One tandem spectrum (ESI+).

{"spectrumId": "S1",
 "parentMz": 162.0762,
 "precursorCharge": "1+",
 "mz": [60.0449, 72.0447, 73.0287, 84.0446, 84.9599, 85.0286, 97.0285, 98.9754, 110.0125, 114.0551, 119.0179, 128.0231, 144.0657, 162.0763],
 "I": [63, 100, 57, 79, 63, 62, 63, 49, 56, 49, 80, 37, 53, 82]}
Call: Composition C6H12NO4+; not identified further. Retention time: 0.2 min.
Assigned peaks: 60.0449 C2H6NO+ | 72.0447 C3H6NO+ (C3H6O3 lost) | 73.0287 C3H5O2+ (C3H7NO2 lost) | 84.0446 C4H6NO+ (C2H6O3 lost) | 85.0286 C4H5O2+ (C2H7NO2 lost) | 97.0285 C5H5O2+ (CH7NO2 lost) | 114.0551 C5H8NO2+ (CH4O2 lost) | 144.0657 C6H10NO3+ (H2O lost) | 162.0763 precursor

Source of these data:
Source: Homo sapiens
MS platform: Q Exactive
Material: skin swab
Data set: Pharm vs Control Skin study
